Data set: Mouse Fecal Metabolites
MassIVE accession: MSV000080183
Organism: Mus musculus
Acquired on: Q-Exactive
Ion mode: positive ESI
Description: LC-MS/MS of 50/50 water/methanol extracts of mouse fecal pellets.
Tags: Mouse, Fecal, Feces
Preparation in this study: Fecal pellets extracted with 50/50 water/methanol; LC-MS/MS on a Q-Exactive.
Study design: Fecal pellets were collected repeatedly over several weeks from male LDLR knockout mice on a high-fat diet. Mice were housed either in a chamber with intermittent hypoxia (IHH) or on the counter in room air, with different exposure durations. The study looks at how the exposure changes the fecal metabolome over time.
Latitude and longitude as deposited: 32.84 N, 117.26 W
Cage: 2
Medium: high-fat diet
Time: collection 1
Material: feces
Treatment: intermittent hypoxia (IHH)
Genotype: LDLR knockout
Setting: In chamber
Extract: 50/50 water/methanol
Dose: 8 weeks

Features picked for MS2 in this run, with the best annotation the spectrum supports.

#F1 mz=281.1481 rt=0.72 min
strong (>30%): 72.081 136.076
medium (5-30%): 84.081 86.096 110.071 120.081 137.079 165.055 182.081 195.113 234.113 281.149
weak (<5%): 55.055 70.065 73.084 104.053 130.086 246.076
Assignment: The ion is C14H21N2O4+. Likely class: Carboxylic acids and derivatives. (p = 1.00).
Peak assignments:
  55.055 = C4H7+
  70.065 = C4H8N+
  72.081 = C4H10N+
  84.081 = C5H10N+
  86.096 = C5H12N+
  120.081 = C8H10N+
  130.086 = C6H12NO2+
  136.076 = C8H10NO+
  165.055 = C9H9O3+
  182.081 = C9H12NO3+ (loss of C5H9NO)
  195.113 = C10H15N2O2+ (loss of C4H6O2)
  234.113 = C13H16NO3+ (loss of CH5NO)
  281.149 = precursor

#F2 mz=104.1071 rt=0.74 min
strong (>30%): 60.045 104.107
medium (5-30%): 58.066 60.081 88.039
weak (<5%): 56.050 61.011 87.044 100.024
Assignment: The ion is C5H14NO+. Likely class: Organonitrogen compounds. May be an in-source fragment. (p = 1.00).
Peak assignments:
  56.050 = C3H6N+ (loss of C2H8O)
  58.066 = C3H8N+ (loss of C2H6O)
  60.045 = C2H6NO+ (loss of C3H8)
  60.081 = C3H10N+ (loss of C2H4O)
  104.107 = precursor

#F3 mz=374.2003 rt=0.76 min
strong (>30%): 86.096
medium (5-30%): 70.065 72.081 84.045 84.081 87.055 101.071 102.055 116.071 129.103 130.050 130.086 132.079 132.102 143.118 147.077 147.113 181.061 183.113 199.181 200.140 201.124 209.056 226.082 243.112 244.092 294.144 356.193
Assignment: C15H28N5O6+; most likely C15H27N5O6 as [M+H]+. No structure assigned. Likely class: Polypeptides. (p = 0.98).
Peak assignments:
  70.065 = C4H8N+
  72.081 = C4H10N+
  84.045 = C4H6NO+
  84.081 = C5H10N+
  86.096 = C5H12N+
  87.055 = C3H7N2O+
  101.071 = C4H9N2O+
  102.055 = C4H8NO2+
  116.071 = C5H10NO2+
  129.103 = C6H13N2O+
  130.050 = C5H8NO3+
  130.086 = C6H12NO2+
  132.102 = C6H14NO2+
  143.118 = C7H15N2O+
  147.077 = C5H11N2O3+
  147.113 = C6H15N2O2+
  181.061 = C8H9N2O3+
  183.113 = C9H15N2O2+
  199.181 = C11H23N2O+
  200.140 = C9H18N3O2+
  201.124 = C9H17N2O3+
  226.082 = C9H12N3O4+
  243.112 = C14H15N2O2+
  244.092 = C9H14N3O5+
  356.193 = C15H26N5O5+ (loss of H2O)

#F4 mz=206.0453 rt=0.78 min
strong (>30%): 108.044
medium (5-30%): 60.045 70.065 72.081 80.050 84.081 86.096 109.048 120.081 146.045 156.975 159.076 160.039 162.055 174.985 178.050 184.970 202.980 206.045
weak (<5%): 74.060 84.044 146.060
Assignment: The ion is C10H8NO4+. (p = 0.99).
Peak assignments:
  108.044 = C6H6NO+ (loss of C4H2O3)
  160.039 = C9H6NO2+ (loss of CH2O2)
  162.055 = C9H8NO2+ (loss of CO2)
  178.050 = C9H8NO3+ (loss of CO)
  206.045 = precursor

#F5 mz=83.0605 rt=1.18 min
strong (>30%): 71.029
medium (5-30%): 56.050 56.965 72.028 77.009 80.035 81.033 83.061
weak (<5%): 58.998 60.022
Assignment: Not annotated.

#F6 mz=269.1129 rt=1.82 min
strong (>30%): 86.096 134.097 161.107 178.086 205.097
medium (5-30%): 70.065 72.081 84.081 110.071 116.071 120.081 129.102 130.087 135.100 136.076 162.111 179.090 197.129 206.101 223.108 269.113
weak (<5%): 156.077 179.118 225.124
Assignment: C12H17N2O5+; most likely C12H16N2O5 as [M+H]+. No structure assigned. Likely class: Carboxylic acids and derivatives. (p = 0.96).
Candidates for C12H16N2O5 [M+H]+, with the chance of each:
  NC(CCCCn1c(C=O)ccc1C(=O)O)C(=O)O (in silico): 0.18
  none of these: 0.82
Peak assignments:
  70.065 = C4H8N+
  72.081 = C4H10N+
  84.081 = C5H10N+
  86.096 = C5H12N+
  116.071 = C5H10NO2+
  120.081 = C8H10N+
  129.102 = C6H13N2O+
  130.087 = C6H12NO2+
  134.097 = C9H12N+
  136.076 = C8H10NO+
  161.107 = C10H13N2+
  178.086 = C10H12NO2+ (loss of C2H5NO3)
  179.118 = C10H15N2O+ (loss of C2H2O4)
  197.129 = C10H17N2O2+ (loss of C2O3)
  205.097 = C11H13N2O2+ (loss of CH2O2 + H2O)
  223.108 = C11H15N2O3+ (loss of CH2O2)
  225.124 = C11H17N2O3+ (loss of CO2)
  269.113 = precursor

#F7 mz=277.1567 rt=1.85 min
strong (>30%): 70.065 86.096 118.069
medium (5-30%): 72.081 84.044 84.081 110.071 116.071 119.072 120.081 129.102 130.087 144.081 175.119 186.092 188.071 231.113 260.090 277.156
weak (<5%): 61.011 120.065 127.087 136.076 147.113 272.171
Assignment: C12H25N2O3S+; most likely C12H24N2O3S as [M+H]+. No structure assigned. (p = 0.92).
Peak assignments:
  61.011 = C2H5S+
  70.065 = C4H8N+
  72.081 = C4H10N+
  84.044 = C4H6NO+
  84.081 = C5H10N+
  86.096 = C5H12N+
  116.071 = C5H10NO2+
  118.069 = C5H12NS+
  120.065 = C4H10NO3+
  120.081 = C8H10N+
  127.087 = C6H11N2O+
  129.102 = C6H13N2O+
  130.087 = C6H12NO2+
  136.076 = C8H10NO+
  144.081 = C10H10N+
  147.113 = C6H15N2O2+
  277.156 = precursor

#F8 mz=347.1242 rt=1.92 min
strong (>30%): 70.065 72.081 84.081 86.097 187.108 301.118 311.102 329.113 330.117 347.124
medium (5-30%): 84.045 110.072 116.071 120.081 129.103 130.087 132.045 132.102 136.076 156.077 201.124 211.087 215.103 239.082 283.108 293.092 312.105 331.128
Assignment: Best formula C17H18N2O6 as [M+H]+; not identified further.
Peak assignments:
  70.065 = C4H8N+
  72.081 = C4H10N+
  84.045 = C4H6NO+
  84.081 = C5H10N+
  86.097 = C5H12N+
  116.071 = C5H10NO2+
  120.081 = C8H10N+
  129.103 = C6H13N2O+
  130.087 = C6H12NO2+
  132.045 = C8H6NO+
  136.076 = C8H10NO+
  211.087 = C13H11N2O+
  215.103 = C9H15N2O4+
  239.082 = C14H11N2O2+
  283.108 = C16H15N2O3+ (loss of CH2O2 + H2O)
  293.092 = C17H13N2O3+ (loss of 3 H2O)
  301.118 = C16H17N2O4+ (loss of CH2O2)
  311.102 = C17H15N2O4+ (loss of 2 H2O)
  329.113 = C17H17N2O5+ (loss of H2O)
  347.124 = precursor

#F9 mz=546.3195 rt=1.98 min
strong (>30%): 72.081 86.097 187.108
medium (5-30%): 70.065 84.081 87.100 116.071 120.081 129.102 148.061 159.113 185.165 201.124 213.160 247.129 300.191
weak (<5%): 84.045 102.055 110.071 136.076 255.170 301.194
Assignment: C24H44N5O9+; most likely C24H43N5O9 as [M+H]+. No structure assigned. Likely class: Carboxylic acids and derivatives. (p = 0.92).
Peak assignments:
  70.065 = C4H8N+
  72.081 = C4H10N+
  84.045 = C4H6NO+
  84.081 = C5H10N+
  86.097 = C5H12N+
  102.055 = C4H8NO2+
  110.071 = C5H8N3+
  116.071 = C5H10NO2+
  120.081 = C8H10N+
  129.102 = C6H13N2O+
  136.076 = C8H10NO+
  159.113 = C7H15N2O2+
  185.165 = C10H21N2O+
  187.108 = C8H15N2O3+
  201.124 = C9H17N2O3+
  213.160 = C11H21N2O2+
  247.129 = C10H19N2O5+
  255.170 = C13H23N2O3+
  300.191 = C14H26N3O4+

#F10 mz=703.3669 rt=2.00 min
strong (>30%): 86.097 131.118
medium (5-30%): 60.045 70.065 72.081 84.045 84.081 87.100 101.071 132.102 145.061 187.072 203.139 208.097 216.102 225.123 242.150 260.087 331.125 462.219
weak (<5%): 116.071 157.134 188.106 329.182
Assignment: C29H51N8O12+; most likely C29H50N8O12 as [M+H]+. No structure assigned. (p = 0.92).
Peak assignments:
  60.045 = C2H6NO+
  70.065 = C4H8N+
  72.081 = C4H10N+
  84.045 = C4H6NO+
  84.081 = C5H10N+
  86.097 = C5H12N+
  101.071 = C4H9N2O+
  116.071 = C5H10NO2+
  131.118 = C6H15N2O+
  132.102 = C6H14NO2+
  145.061 = C5H9N2O3+
  157.134 = C8H17N2O+
  188.106 = C12H14NO+
  203.139 = C9H19N2O3+
  208.097 = C11H14NO3+
  216.102 = C13H14NO2+
  225.123 = C11H17N2O3+
  242.150 = C11H20N3O3+

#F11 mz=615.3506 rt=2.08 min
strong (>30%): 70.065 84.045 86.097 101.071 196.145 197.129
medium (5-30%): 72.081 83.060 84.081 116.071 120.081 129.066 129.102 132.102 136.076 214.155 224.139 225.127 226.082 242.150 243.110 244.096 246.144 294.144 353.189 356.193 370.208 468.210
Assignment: C26H47N8O9+; most likely C26H46N8O9 as [M+H]+. No structure assigned. (p = 0.99).
Peak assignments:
  70.065 = C4H8N+
  72.081 = C4H10N+
  83.060 = C4H7N2+
  84.045 = C4H6NO+
  84.081 = C5H10N+
  86.097 = C5H12N+
  101.071 = C4H9N2O+
  116.071 = C5H10NO2+
  120.081 = C8H10N+
  129.066 = C5H9N2O2+
  129.102 = C6H13N2O+
  132.102 = C6H14NO2+
  136.076 = C8H10NO+
  196.145 = C10H18N3O+
  197.129 = C10H17N2O2+
  214.155 = C10H20N3O2+
  224.139 = C11H18N3O2+
  225.127 = C16H17O+
  242.150 = C11H20N3O3+
  353.189 = C10H25N8O6+
  468.210 = C20H30N5O8+

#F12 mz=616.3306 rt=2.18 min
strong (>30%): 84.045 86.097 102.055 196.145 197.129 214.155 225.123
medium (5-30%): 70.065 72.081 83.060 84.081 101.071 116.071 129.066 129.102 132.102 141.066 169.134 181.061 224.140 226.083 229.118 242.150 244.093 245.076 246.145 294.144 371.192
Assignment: C26H46N7O10+; most likely C26H45N7O10 as [M+H]+. No structure assigned. (p = 0.98).
Peak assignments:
  70.065 = C4H8N+
  72.081 = C4H10N+
  83.060 = C4H7N2+
  84.045 = C4H6NO+
  84.081 = C5H10N+
  86.097 = C5H12N+
  101.071 = C4H9N2O+
  102.055 = C4H8NO2+
  116.071 = C5H10NO2+
  129.066 = C5H9N2O2+
  129.102 = C6H13N2O+
  132.102 = C6H14NO2+
  141.066 = C6H9N2O2+
  169.134 = C9H17N2O+
  181.061 = C8H9N2O3+
  196.145 = C10H18N3O+
  197.129 = C10H17N2O2+
  214.155 = C10H20N3O2+
  224.140 = C11H18N3O2+
  225.123 = C11H17N2O3+
  242.150 = C11H20N3O3+

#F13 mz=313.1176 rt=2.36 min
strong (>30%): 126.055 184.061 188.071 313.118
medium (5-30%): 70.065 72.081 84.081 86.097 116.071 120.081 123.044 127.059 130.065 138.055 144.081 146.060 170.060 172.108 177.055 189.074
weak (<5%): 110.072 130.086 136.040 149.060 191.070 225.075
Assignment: C17H17N2O4+; most likely C17H16N2O4 as [M+H]+. No structure assigned. (p = 0.98).
Candidates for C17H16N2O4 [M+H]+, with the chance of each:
  Calipyridone C, Cc1cc(O)cc(=O)n1C(Cc1c[nH]c2ccccc12)C(=O)O: 0.50
  2-(2,6-dihydroxyanilino)-3-(1H-indol-3-yl)propanoic acid, O=C(O)C(Cc1c[nH]c2ccccc12)Nc1c(O)cccc1O: 0.03
  none of these: 0.47
Peak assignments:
  70.065 = C4H8N+
  72.081 = C4H10N+
  84.081 = C5H10N+
  116.071 = C5H10NO2+
  120.081 = C8H10N+
  123.044 = C7H7O2+
  126.055 = C6H8NO2+
  130.065 = C9H8N+
  136.040 = C7H6NO2+
  138.055 = C7H8NO2+
  144.081 = C10H10N+
  146.060 = C9H8NO+
  149.060 = C9H9O2+
  170.060 = C11H8NO+
  177.055 = C10H9O3+
  184.061 = C8H10NO4+
  188.071 = C11H10NO2+
  191.070 = C11H11O3+
  313.118 = precursor

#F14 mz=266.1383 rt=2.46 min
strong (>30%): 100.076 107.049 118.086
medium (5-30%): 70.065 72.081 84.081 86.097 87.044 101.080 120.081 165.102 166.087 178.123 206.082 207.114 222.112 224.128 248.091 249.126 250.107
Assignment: The ion is C14H20NO4+. (p = 1.00).
Peak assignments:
  70.065 = C4H8N+
  72.081 = C4H10N+
  84.081 = C5H10N+
  86.097 = C5H12N+
  87.044 = C4H7O2+
  100.076 = C5H10NO+
  107.049 = C7H7O+
  118.086 = C5H12NO2+
  120.081 = C8H10N+
  166.087 = C9H12NO2+
  178.123 = C11H16NO+ (loss of C3H4O3)
  206.082 = C11H12NO3+ (loss of C3H8O)
  222.112 = C12H16NO3+ (loss of C2H4O)
  224.128 = C12H18NO3+ (loss of C2H2O)
  250.107 = C13H16NO4+ (loss of CH4)

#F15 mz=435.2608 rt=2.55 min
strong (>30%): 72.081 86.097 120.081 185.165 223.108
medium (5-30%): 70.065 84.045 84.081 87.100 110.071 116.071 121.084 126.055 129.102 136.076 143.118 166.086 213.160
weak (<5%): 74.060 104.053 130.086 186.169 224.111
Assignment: C22H35N4O5+; most likely C22H34N4O5 as [M+H]+. No structure assigned. Likely class: Polypeptides. (p = 0.98).
Peak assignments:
  70.065 = C4H8N+
  72.081 = C4H10N+
  74.060 = C3H8NO+
  84.045 = C4H6NO+
  84.081 = C5H10N+
  86.097 = C5H12N+
  110.071 = C5H8N3+
  116.071 = C5H10NO2+
  120.081 = C8H10N+
  126.055 = C6H8NO2+
  129.102 = C6H13N2O+
  130.086 = C6H12NO2+
  136.076 = C8H10NO+
  143.118 = C7H15N2O+
  166.086 = C9H12NO2+
  185.165 = C10H21N2O+
  213.160 = C11H21N2O2+
  223.108 = C11H15N2O3+

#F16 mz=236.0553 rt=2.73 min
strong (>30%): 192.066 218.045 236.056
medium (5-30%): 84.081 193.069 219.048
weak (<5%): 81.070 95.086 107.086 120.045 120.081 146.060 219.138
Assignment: Best ion formula, uncertain: C11H10NO5+. (p = 0.69).
Candidates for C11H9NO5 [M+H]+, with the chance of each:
  4-[[(Z)-3-carboxyprop-2-enoyl]amino]benzoic acid, O=C(O)C=CC(=O)Nc1ccc(C(=O)O)cc1: 0.18
  none of these: 0.82
Peak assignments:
  120.045 = C7H6NO+
  120.081 = C8H10N+
  146.060 = C9H8NO+ (loss of C2H2O4)
  192.066 = C10H10NO3+ (loss of CO2)
  218.045 = C11H8NO4+ (loss of H2O)
  236.056 = precursor

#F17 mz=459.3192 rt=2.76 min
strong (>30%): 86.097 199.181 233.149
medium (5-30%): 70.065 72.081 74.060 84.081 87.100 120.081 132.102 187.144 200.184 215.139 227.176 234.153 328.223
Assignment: C22H43N4O6+; most likely C22H42N4O6 as [M+H]+. No structure assigned. Likely class: Polypeptides. (p = 0.98).
Peak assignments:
  70.065 = C4H8N+
  72.081 = C4H10N+
  74.060 = C3H8NO+
  84.081 = C5H10N+
  86.097 = C5H12N+
  120.081 = C8H10N+
  132.102 = C6H14NO2+
  187.144 = C9H19N2O2+
  199.181 = C11H23N2O+
  215.139 = C10H19N2O3+
  227.176 = C12H23N2O2+
  233.149 = C10H21N2O4+
  328.223 = C16H30N3O4+

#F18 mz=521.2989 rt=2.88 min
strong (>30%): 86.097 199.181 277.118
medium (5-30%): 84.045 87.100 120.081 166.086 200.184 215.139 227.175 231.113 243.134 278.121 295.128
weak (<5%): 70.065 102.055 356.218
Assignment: C26H41N4O7+; most likely C26H40N4O7 as [M+H]+. No structure assigned. (p = 1.00).
Candidates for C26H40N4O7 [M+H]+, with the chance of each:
  CCC(C)C(N)C(=O)NC(C(=O)NC(CCC(=O)O)C(=O)NC(Cc1ccccc1)C(=O)O)C(C)CC (in silico): 0.11
  CCC(C)C(N)C(=O)NC(CC(C)C)C(=O)NC(CCC(=O)O)C(=O)NC(Cc1ccccc1)C(=O)O (in silico): 0.04
  CCC(C)C(NC(=O)C(N)CC(C)C)C(=O)NC(CCC(=O)O)C(=O)NC(Cc1ccccc1)C(=O)O (in silico): 0.04
  none of these: 0.81
Peak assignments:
  70.065 = C4H8N+
  84.045 = C4H6NO+
  86.097 = C5H12N+
  102.055 = C4H8NO2+
  120.081 = C8H10N+
  166.086 = C9H12NO2+
  199.181 = C11H23N2O+
  215.139 = C10H19N2O3+
  227.175 = C12H23N2O2+
  231.113 = C13H15N2O2+
  243.134 = C11H19N2O4+
  277.118 = C14H17N2O4+
  295.128 = C14H19N2O5+
  356.218 = C17H30N3O5+

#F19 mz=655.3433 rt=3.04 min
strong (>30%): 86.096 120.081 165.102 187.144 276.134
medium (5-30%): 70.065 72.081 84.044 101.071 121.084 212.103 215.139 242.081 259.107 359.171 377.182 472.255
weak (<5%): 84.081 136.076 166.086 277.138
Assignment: C33H47N6O8+; most likely C33H46N6O8 as [M+H]+. No structure assigned. (p = 0.94).
Peak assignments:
  70.065 = C4H8N+
  72.081 = C4H10N+
  84.044 = C4H6NO+
  84.081 = C5H10N+
  86.096 = C5H12N+
  101.071 = C4H9N2O+
  120.081 = C8H10N+
  136.076 = C8H10NO+
  165.102 = C9H13N2O+
  166.086 = C9H12NO2+
  187.144 = C9H19N2O2+
  212.103 = C9H14N3O3+
  215.139 = C10H19N2O3+
  242.081 = C14H12NO3+
  259.107 = C14H15N2O3+
  276.134 = C14H18N3O3+

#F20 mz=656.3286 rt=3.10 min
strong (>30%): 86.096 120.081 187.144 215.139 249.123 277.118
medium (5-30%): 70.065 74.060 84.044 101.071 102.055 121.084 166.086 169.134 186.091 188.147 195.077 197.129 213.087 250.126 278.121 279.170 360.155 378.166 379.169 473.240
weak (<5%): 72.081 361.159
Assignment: C33H46N5O9+; most likely C33H45N5O9 as [M+H]+. No structure assigned. Likely class: Carboxylic acids and derivatives. (p = 1.00).
Candidates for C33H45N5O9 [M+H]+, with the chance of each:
  CCC(C)C(NC(=O)C(NC(=O)C(CCC(=O)O)NC(=O)C(N)Cc1ccccc1)C(C)O)C(=O)NC(Cc1ccccc1)C(=O)O (in silico): 0.07
  CC(C)CC(NC(=O)C(NC(=O)C(CCC(=O)O)NC(=O)C(N)Cc1ccccc1)C(C)O)C(=O)NC(Cc1ccccc1)C(=O)O (in silico): 0.06
  none of these: 0.87
Peak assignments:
  70.065 = C4H8N+
  72.081 = C4H10N+
  74.060 = C3H8NO+
  84.044 = C4H6NO+
  86.096 = C5H12N+
  101.071 = C4H9N2O+
  102.055 = C4H8NO2+
  120.081 = C8H10N+
  166.086 = C9H12NO2+
  169.134 = C9H17N2O+
  186.091 = C12H12NO+
  187.144 = C9H19N2O2+
  195.077 = C9H11N2O3+
  197.129 = C10H17N2O2+
  213.087 = C9H13N2O4+
  215.139 = C10H19N2O3+
  249.123 = C13H17N2O3+
  277.118 = C14H17N2O4+
  279.170 = C15H23N2O3+

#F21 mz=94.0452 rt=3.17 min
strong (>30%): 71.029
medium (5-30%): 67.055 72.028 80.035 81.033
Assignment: Unassigned.

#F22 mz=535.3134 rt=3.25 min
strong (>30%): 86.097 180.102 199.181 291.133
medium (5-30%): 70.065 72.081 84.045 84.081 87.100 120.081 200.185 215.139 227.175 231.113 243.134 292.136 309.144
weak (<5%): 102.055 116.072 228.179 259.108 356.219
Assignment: C27H43N4O7+; most likely C27H42N4O7 as [M+H]+. No structure assigned. (p = 0.96).
Peak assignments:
  70.065 = C4H8N+
  72.081 = C4H10N+
  84.045 = C4H6NO+
  84.081 = C5H10N+
  86.097 = C5H12N+
  102.055 = C4H8NO2+
  116.072 = C5H10NO2+
  120.081 = C8H10N+
  180.102 = C10H14NO2+
  199.181 = C11H23N2O+
  215.139 = C10H19N2O3+
  227.175 = C12H23N2O2+
  231.113 = C13H15N2O2+
  243.134 = C11H19N2O4+
  259.108 = C14H15N2O3+
  291.133 = C15H19N2O4+
  309.144 = C15H21N2O5+
  356.219 = C17H30N3O5+
